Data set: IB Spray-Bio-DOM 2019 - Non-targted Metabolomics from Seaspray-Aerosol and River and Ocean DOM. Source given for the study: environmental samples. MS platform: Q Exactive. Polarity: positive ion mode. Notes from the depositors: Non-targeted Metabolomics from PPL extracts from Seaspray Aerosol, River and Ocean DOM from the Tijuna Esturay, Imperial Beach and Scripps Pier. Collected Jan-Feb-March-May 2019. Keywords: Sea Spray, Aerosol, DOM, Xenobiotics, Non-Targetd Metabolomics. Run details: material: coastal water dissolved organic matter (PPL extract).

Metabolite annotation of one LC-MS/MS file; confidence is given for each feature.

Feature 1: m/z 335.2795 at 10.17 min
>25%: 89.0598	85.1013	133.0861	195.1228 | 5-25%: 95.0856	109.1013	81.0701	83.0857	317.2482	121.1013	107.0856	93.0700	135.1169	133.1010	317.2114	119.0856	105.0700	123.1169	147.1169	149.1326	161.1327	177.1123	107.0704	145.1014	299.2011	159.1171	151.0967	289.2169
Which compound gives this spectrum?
Ion C18H39O5+, likely [M+H]+ of C18H38O5; structure open. Likely class: Organooxygen compounds.
Annotated peaks: 81.0701: C6H9+; 83.0857: C6H11+; 85.1013: C6H13+; 93.0700: C7H9+; 95.0856: C7H11+; 105.0700: C8H9+; 107.0704: C4H11O3+; 107.0856: C8H11+; 109.1013: C8H13+; 119.0856: C9H11+; 121.1013: C9H13+; 123.1169: C9H15+; 135.1169: C10H15+; 145.1014: C11H13+; 147.1169: C11H15+; 149.1326: C11H17+; 151.0967: C6H15O4+; 159.1171: C12H15+; 161.1327: C12H17+; 195.1228: C8H19O5+
Structure candidates for C18H38O5 [M+H]+, most likely first: 2-[2-[2-(2-decoxyethoxy)ethoxy]ethoxy]ethanol, CCCCCCCCCCOCCOCCOCCOCCO (30%); 2-[2-[2-[2-(3-methylnonoxy)ethoxy]ethoxy]ethoxy]ethanol, CCCCCCC(C)CCOCCOCCOCCOCCO (7%); 2-[2-[2-[2-(8-methylnonoxy)ethoxy]ethoxy]ethoxy]ethanol, CC(C)CCCCCCCOCCOCCOCCOCCO (6%); 2-[2-[2-[2-(7-methylnonoxy)ethoxy]ethoxy]ethoxy]ethanol, CCC(C)CCCCCCOCCOCCOCCOCCO (3%); something else (54%)

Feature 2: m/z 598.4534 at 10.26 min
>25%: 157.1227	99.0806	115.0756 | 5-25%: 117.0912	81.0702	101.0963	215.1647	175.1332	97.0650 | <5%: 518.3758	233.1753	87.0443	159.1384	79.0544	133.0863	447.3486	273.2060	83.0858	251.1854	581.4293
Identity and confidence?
Ion C30H64NO10+, likely [M+NH4]+ of C30H60O10; structure open. Likely class: Organooxygen compounds.
Annotated peaks: 81.0702: C6H9+; 97.0650: C6H9O+; 99.0806: C6H11O+; 101.0963: C6H13O+; 115.0756: C6H11O2+; 117.0912: C6H13O2+; 157.1227: C9H17O2+; 175.1332: C9H19O3+; 215.1647: C12H23O3+
Structure candidates for C30H60O10 [M+NH4]+, most likely first: C=CCOCC(C)OCC(C)OCC(C)OCC(C)OCC(C)OCC(C)OCC(C)OCC(C)OCC(C)O (in silico) (16%); C=CCOC(C)COC(C)COC(C)COC(C)COC(C)COC(C)COC(C)COC(C)COC(C)CO (in silico) (4%); 1,5,9,13,17,21,25,29,33,37-decaoxacyclotetracontane, C1COCCCOCCCOCCCOCCCOCCCOCCCOCCCOCCCOCCCOC1 (3%); something else (77%)

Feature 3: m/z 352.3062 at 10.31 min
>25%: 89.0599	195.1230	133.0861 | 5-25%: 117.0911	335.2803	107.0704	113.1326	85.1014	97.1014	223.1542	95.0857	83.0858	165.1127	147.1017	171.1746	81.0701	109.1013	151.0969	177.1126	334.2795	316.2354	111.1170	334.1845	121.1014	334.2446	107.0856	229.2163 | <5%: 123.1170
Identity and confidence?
Ion C18H42NO5+, likely [M+NH4]+ of C18H38O5; structure open. Likely class: Organooxygen compounds.
Annotated peaks: 81.0701: C6H9+; 83.0858: C6H11+; 85.1014: C6H13+; 95.0857: C7H11+; 97.1014: C7H13+; 107.0704: C4H11O3+; 107.0856: C8H11+; 109.1013: C8H13+; 111.1170: C8H15+; 113.1326: C8H17+; 117.0911: C6H13O2+; 121.1014: C9H13+; 123.1170: C9H15+; 147.1017: C7H15O3+; 151.0969: C6H15O4+; 165.1127: C7H17O4+; 171.1746: C11H23O+; 195.1230: C8H19O5+; 223.1542: C10H23O5+; 335.2803: C18H39O5+ (loss of NH3)

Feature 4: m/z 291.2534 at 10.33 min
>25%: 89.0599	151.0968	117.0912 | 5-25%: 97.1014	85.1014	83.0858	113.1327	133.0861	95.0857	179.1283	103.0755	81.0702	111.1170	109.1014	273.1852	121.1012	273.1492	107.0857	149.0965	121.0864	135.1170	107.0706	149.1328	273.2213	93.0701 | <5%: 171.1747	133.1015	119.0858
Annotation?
Ion C16H35O4+, likely [M+H]+ of C16H34O4; structure open. Likely class: Organooxygen compounds.
Annotated peaks: 81.0702: C6H9+; 83.0858: C6H11+; 85.1014: C6H13+; 93.0701: C7H9+; 95.0857: C7H11+; 97.1014: C7H13+; 103.0755: C5H11O2+; 107.0706: C4H11O3+; 107.0857: C8H11+; 109.1014: C8H13+; 111.1170: C8H15+; 113.1327: C8H17+; 117.0912: C6H13O2+; 119.0858: C9H11+; 121.0864: C5H13O3+; 121.1012: C9H13+; 135.1170: C10H15+; 149.1328: C11H17+; 151.0968: C6H15O4+; 171.1747: C11H23O+; 179.1283: C8H19O4+

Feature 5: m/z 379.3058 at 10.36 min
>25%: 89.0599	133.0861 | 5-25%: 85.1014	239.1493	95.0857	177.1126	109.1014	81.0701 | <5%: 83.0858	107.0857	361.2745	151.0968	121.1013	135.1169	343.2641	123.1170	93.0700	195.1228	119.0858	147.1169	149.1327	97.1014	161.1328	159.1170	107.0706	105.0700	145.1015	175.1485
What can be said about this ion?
The ion is C20H43O6+. Likely class: Organooxygen compounds.
Annotated peaks: 81.0701: C6H9+; 83.0858: C6H11+; 85.1014: C6H13+; 89.0599: C4H9O2+; 95.0857: C7H11+; 107.0857: C8H11+; 109.1014: C8H13+; 177.1126: C8H17O4+; 239.1493: C10H23O6+
